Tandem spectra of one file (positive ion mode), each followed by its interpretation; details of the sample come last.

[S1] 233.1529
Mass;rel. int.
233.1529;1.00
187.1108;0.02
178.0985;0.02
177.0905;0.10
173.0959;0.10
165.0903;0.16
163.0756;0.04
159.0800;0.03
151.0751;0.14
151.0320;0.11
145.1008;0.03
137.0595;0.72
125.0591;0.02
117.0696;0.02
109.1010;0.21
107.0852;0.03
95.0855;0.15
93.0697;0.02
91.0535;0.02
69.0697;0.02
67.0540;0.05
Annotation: C15H21O2+; most likely C15H20O2 as [M+H]+. No structure assigned. tR 7.4 min.
Peak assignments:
67.0540 C5H7+
95.0855 C7H11+
109.1010 C8H13+
137.0595 C8H9O2+
151.0751 C9H11O2+
159.0800 C11H11O+
163.0756 C10H11O2+
165.0903 C10H13O2+
173.0959 C12H13O+
177.0905 C11H13O2+
233.1529 C15H21O2+ (precursor)

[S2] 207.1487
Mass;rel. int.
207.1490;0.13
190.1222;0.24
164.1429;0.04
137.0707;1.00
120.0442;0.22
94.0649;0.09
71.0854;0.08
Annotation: C12H19N2O+; most likely C12H18N2O as [M+H]+. No structure assigned. Class: Benzene and substituted derivatives. tR 7.4 min.
Peak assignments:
71.0854 C5H11+
94.0649 C6H8N+
120.0442 C7H6NO+
137.0707 C7H9N2O+
190.1222 C12H16NO+
207.1490 C12H19N2O+ (precursor)
Ranked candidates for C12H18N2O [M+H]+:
4-(3-methylbutan-2-ylamino)benzamide, CC(C)C(C)Nc1ccc(C(N)=O)cc1 (0.14)
something else (0.86)

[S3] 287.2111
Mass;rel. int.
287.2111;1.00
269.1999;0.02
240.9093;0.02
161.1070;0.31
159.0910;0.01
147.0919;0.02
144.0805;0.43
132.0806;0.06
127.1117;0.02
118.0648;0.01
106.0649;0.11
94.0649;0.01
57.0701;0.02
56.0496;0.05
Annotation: C18H27N2O+; most likely C18H26N2O as [M+H]+. No structure assigned. Class: Pyridines and derivatives. tR 7.7 min.
Peak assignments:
56.0496 C3H6N+
57.0701 C4H9+
106.0649 C7H8N+
132.0806 C9H10N+
144.0805 C10H10N+
161.1070 C10H13N2+
287.2111 C18H27N2O+ (precursor)
Ranked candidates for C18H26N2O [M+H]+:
CCCCCCCC(=O)N1CC=CCC1c1cccnc1 (0.48)
something else (0.52)

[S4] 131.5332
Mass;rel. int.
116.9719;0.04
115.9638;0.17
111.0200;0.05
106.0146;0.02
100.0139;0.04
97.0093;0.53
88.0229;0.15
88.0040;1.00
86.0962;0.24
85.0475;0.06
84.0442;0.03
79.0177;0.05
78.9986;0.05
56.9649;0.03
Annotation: Not annotated. tR 8.0 min.

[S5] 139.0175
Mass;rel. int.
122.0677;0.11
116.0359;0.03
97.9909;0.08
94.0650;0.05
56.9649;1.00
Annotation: No annotation. tR 8.5 min.

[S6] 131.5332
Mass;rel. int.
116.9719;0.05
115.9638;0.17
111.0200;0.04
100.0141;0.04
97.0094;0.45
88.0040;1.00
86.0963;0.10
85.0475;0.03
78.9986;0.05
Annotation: No confident match or formula. tR 9.6 min.

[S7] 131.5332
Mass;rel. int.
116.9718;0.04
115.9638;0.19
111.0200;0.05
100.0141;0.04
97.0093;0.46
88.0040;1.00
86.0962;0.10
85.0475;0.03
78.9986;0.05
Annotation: No confident match or formula. tR 10.0 min.

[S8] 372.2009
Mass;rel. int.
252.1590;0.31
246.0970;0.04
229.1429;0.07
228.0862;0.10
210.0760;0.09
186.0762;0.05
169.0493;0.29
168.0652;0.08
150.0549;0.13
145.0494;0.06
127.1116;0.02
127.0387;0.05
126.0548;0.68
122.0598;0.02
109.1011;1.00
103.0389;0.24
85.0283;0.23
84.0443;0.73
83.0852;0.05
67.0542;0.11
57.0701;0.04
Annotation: Tentative composition C18H30NO7+. tR 10.4 min.
Peak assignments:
67.0542 C5H7+
83.0852 C6H11+
84.0443 C4H6NO+
85.0283 C4H5O2+
103.0389 C4H7O3+
109.1011 C8H13+
126.0548 C6H8NO2+
127.0387 C6H7O3+
145.0494 C6H9O4+
150.0549 C8H8NO2+
168.0652 C8H10NO3+
169.0493 C8H9O4+
186.0762 C8H12NO4+
210.0760 C10H12NO4+
228.0862 C10H14NO5+
229.1429 C12H21O4+
246.0970 C10H16NO6+
252.1590 C14H22NO3+

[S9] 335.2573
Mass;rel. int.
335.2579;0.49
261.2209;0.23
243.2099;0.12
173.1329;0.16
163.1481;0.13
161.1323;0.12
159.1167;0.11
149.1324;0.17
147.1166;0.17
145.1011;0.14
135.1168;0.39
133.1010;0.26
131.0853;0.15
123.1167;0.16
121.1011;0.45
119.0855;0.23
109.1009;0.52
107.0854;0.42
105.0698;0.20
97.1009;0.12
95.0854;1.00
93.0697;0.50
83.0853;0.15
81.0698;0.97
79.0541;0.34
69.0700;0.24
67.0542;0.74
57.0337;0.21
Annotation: The ion is C21H35O3+. tR 10.5 min.
Peak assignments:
57.0337 C3H5O+
67.0542 C5H7+
69.0700 C5H9+
79.0541 C6H7+
81.0698 C6H9+
83.0853 C6H11+
93.0697 C7H9+
95.0854 C7H11+
97.1009 C7H13+
105.0698 C8H9+
107.0854 C8H11+
109.1009 C8H13+
119.0855 C9H11+
121.1011 C9H13+
123.1167 C9H15+
131.0853 C10H11+
133.1010 C10H13+
135.1168 C10H15+
145.1011 C11H13+
147.1166 C11H15+
149.1324 C11H17+
159.1167 C12H15+
161.1323 C12H17+
163.1481 C12H19+
173.1329 C13H17+
243.2099 C18H27+
261.2209 C18H29O+
335.2579 C21H35O3+ (precursor)

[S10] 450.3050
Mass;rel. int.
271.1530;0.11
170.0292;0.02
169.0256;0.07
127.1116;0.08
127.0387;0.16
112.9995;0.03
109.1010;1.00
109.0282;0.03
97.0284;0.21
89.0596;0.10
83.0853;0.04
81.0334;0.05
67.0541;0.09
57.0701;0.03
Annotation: C22H44NO8+; most likely C22H40O8 as [M+NH4]+. No structure assigned. tR 10.7 min.
Peak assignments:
67.0541 C5H7+
81.0334 C5H5O+
83.0853 C6H11+
89.0596 C4H9O2+
97.0284 C5H5O2+
109.1010 C8H13+
127.0387 C6H7O3+
127.1116 C8H15O+

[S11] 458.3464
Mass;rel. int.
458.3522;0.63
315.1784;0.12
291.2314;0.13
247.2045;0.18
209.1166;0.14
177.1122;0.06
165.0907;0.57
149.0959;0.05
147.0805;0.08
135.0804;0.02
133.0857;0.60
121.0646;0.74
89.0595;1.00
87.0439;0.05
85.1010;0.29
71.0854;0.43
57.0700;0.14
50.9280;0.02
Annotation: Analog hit: MG 18:3 | [M+NH4]+ | delta +88.0524 | +C4H8O2. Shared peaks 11, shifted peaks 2. Ion C25H48NO6+, neutral C25H44O6. The formula is firmer than the structure. tR 12.1 min.
Peak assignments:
57.0700 C4H9+
71.0854 C5H11+
85.1010 C6H13+
121.0646 C8H9O+
147.0805 C10H11O+
165.0907 C10H13O2+
209.1166 C12H17O3+
247.2045 C17H27O+
458.3522 C25H48NO6+ (precursor)

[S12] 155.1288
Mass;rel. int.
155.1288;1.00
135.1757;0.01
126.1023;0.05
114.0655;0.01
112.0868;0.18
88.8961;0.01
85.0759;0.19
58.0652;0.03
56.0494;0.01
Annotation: C7H15N4+; most likely C7H14N4 as [M+H]+. No structure assigned. tR 12.3 min.
Peak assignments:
56.0494 C3H6N+
58.0652 C3H8N+
85.0759 C4H9N2+
112.0868 C5H10N3+
126.1023 C6H12N3+
155.1288 C7H15N4+ (precursor)
Ranked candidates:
1,3,6,8-tetrazatricyclo[4.3.1.13,8]undecane, C1CN2CN3CN1CN(C2)C3 as [M+H]+ (0.19)
2-methyl-1,3,5,7-tetrazatricyclo[3.3.1.13,7]decane, CC1N2CN3CN(C2)CN1C3 as [M+H]+ (0.13)
1-methyl-3,5,7-triaza-1-azoniatricyclo[3.3.1.13,7]decane, C[N+]12CN3CN(CN(C3)C1)C2 as [M]+ (0.04)
something else (0.64)

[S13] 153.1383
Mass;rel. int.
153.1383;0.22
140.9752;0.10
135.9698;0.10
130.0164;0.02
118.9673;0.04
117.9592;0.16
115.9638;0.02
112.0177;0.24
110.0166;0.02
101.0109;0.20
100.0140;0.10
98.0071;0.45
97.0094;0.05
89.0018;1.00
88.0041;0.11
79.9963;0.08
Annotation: No annotation. tR 13.2 min.

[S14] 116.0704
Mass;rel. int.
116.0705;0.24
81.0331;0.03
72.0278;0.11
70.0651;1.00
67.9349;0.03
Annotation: C5H10NO2+; most likely C5H9NO2 as [M+H]+. No structure assigned. tR 13.2 min.
Peak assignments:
70.0651 C4H8N+
116.0705 C5H10NO2+ (precursor)
Ranked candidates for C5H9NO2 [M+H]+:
Proline, O=C(O)C1CCCN1 (0.34)
Allylglycine, C=CCC(N)C(=O)O (0.09)
something else (0.57)

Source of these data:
Species: Nicotiana benthamiana
MS platform: Q Exactive
Preparation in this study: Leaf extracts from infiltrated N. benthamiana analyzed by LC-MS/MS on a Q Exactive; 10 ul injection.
Study design: Kavalactone biosynthetic enzymes from Piper methysticum were transiently expressed in Nicotiana benthamiana leaves by agrobacterium infiltration, singly and in combination. Some plants were also injected with isotopically labeled cinnamic acid-d6 to trace the pathway.
Genotype: expressing PmSPS1 and PmSPS2
Treatment: cinnamic acid-d6 injection
Material: leaf
Project: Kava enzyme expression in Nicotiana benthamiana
